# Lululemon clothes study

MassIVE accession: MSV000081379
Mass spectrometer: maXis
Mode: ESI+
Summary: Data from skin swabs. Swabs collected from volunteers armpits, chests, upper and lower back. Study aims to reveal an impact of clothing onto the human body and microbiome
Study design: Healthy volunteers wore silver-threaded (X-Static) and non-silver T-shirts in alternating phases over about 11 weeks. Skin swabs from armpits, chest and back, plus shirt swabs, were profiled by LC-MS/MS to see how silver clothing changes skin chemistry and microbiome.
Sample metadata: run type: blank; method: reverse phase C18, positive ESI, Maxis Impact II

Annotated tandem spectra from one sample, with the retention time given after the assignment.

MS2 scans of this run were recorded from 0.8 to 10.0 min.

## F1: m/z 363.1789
137.060 <100>[C8H9O2+]  327.161 <54>[C20H23O4+ loss of 2 H2O]  163.076 <45>[C10H11O2+]  295.134 <39>[C19H19O3+ loss of CH8O3]  133.064 <25>[C9H9O+]  151.075 <20>[C9H11O2+]  181.049 <19>[C9H9O4+ loss of C11H18O2]  164.078 <12>  145.066 <11>[C10H9O+]  175.073 <11>  189.091 <11>[C12H13O2+ loss of C8H14O4]  109.067 <11>  131.049 <10>[C9H7O+]  291.111 <10>  199.058 <9>  328.163 <9>  103.057 <9>  138.065 <9>  329.173 <9>  203.111 <9>  296.136 <8>  109.029 <7>[C6H5O2+]  253.160 <7>[C18H21O+ loss of C2H6O5]  265.146 <6>[C15H21O4+ loss of C5H6O2]  167.072 <6>  221.125 <6>  140.047 <6>  192.097 <6>  183.080 <6>[C13H11O+ loss of C7H16O5]  329.112 <5>  231.172 <5>[C16H23O+ loss of C4H4O5]  159.041 <5>  171.079 <5>[C12H11O+ loss of C8H16O5]  201.172 <5>  138.104 <5>  119.085 <5>[C9H11+]
## F2: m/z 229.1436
211.134 <100>[C12H19O3+ loss of H2O]  153.092 <68>[C9H13O2+ loss of C3H8O2]  169.121 <35>[C10H17O2+ loss of C2H4O2]  229.143 <32>[C12H21O4+ (precursor)]  210.161 <28>  151.114 <27>[C10H15O+ loss of C2H6O3]  95.050 <27>[C6H7O+ loss of C6H14O3]  99.045 <27>[C5H7O2+ loss of C7H14O2]  156.079 <27>  217.087 <20>  193.121 <18>[C12H17O2+ loss of 2 H2O]  170.136 <17>  192.097 <17>  145.108 <16>  100.047 <15>  150.102 <15>  129.091 <14>[C7H13O2+ loss of C5H8O2]  151.095 <14>[C6H15O4+ loss of C6H6]  174.049 <14>  81.071 <13>[C6H9+ loss of C6H12O4]  212.139 <13>  95.062 <13>  98.071 <13>  124.066 <13>  149.058 <13>  110.068 <13>  111.086 <13>  203.089 <13>  213.115 <13>[C11H17O4+ loss of CH4]  164.073 <12>  210.084 <12>  154.093 <12>  193.048 <12>  123.078 <11>  141.052 <11>  175.113 <11>[C12H15O+ loss of 3 H2O]
## F3: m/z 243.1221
225.113 <100>[C12H17O4+ loss of H2O]  243.121 <55>[C12H19O5+ (precursor)]  155.108 <50>[C9H15O2+ loss of C3H4O3]  133.104 <35>  107.085 <27>[C8H11+ loss of C4H8O5]  161.093 <21>  207.102 <21>[C12H15O3+ loss of 2 H2O]  147.118 <20>[C11H15+ loss of CH4O5]  141.059 <19>  179.109 <19>[C11H15O2+ loss of CH2O2 + H2O]  207.135 <18>  113.059 <17>[C6H9O2+ loss of C6H10O3]  85.064 <17>[C5H9O+ loss of C7H10O4]  93.073 <17>  99.007 <16>[C4H3O3+ loss of C8H16O2]  90.055 <16>  105.077 <16>  198.097 <16>  226.140 <16>  109.029 <15>[C6H5O2+ loss of C6H14O3]  132.881 <15>  109.108 <15>  181.054 <15>  95.051 <14>  119.086 <14>[C9H11+ loss of C3H8O5]  209.061 <14>  137.097 <13>[C9H13O+ loss of C3H6O4]  181.118 <13>  133.069 <13>  139.076 <13>[C8H11O2+ loss of C4H8O3]  226.115 <13>  123.116 <12>[C9H15+ loss of C3H4O5]  151.114 <12>[C10H15O+ loss of C2H4O4]  197.121 <12>  209.150 <11>  163.075 <11>[C10H11O2+ loss of C2H8O3]
## F4: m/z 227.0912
167.070 <100>[C9H11O3+ loss of C2H4O2]  227.093 <62>[C11H15O5+ (precursor)]  178.064 <30>  209.081 <27>[C11H13O4+ loss of H2O]  181.092 <24>  195.065 <22>[C10H11O4+ loss of CH4O]  211.129 <17>  193.050 <16>[C10H9O4+ loss of CH6O]  109.101 <15>[C8H13+ loss of C3H2O5]  162.171 <15>  125.064 <14>  127.065 <14>  169.049 <14>[C8H9O4+ loss of C3H6O]  209.116 <14>  179.071 <14>[C10H11O3+ loss of CH4O2]  182.090 <13>  211.096 <13>  151.114 <13>  107.087 <12>[C8H11+ loss of C3H4O5]  83.050 <12>[C5H7O+ loss of C6H8O4]  95.049 <12>[C6H7O+ loss of C5H8O4]  135.048 <12>  128.079 <11>  153.086 <11>  166.065 <11>  168.066 <11>  169.088 <11>[C9H13O3+ loss of C2H2O2]  209.154 <11>  163.040 <11>[C9H7O3+ loss of C2H8O2]  181.017 <11>  93.070 <10>[C7H9+ loss of C4H6O5]  191.102 <10>  139.074 <9>[C8H11O2+ loss of C3H4O3]  164.045 <8>  199.076 <8>  131.085 <8>[C10H11+ loss of CH4O5]
## F5: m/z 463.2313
283.170 <100>[C19H23O2+ loss of C6H12O6]  307.170 <71>  107.050 <54>[C7H7O+]  189.130 <47>  349.182 <38>  173.059 <29>[C11H9O2+]  373.183 <28>  131.049 <23>[C9H7O+]  409.198 <21>[C25H29O5+ loss of 3 H2O]  331.175 <20>[C16H27O7+ loss of C9H8O]  308.176 <18>  213.092 <18>[C14H13O2+]  143.107 <17>[C8H15O2+]  149.061 <17>[C9H9O2+]  213.129 <17>[C15H17O+]  227.121 <17>  284.171 <16>  203.067 <15>  173.096 <14>[C12H13O+]  187.111 <14>[C13H15O+]  239.109 <14>[C16H15O2+]  391.185 <14>  199.078 <13>  133.065 <13>[C9H9O+]  169.091 <13>  177.052 <13>  443.226 <13>  449.242 <12>  297.140 <11>  350.182 <11>  395.171 <11>[C20H27O8+ loss of C5H8]  409.265 <11>  463.231 <11>[C25H35O8+ (precursor)]  147.079 <11>[C10H11O+]  176.039 <11>  179.072 <11>[C10H11O3+]

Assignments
F1 (363.1789): Composition C20H27O6+; not identified further. Class: Dibenzylbutane lignans. RT 179 s.
F2 (229.1436): Best ion formula, uncertain: C12H21O4+. (p = 0.81). RT 144 s.
F3 (243.1221): Composition C12H19O5+; not identified further. (p = 0.95). RT 212 s.
F4 (227.0912): Composition C11H15O5+; not identified further. RT 137 s.
F5 (463.2313): Ion C25H35O8+, likely [M+H]+ of C25H34O8; structure open. (p = 0.92). RT 217 s.
Ranked candidates for C25H34O8 [M+H]+: 10% OCC1OC(OC(CCCCc2ccc(O)cc2)CCc2ccc(O)cc2)C(O)C(O)C1O; 90% not listed
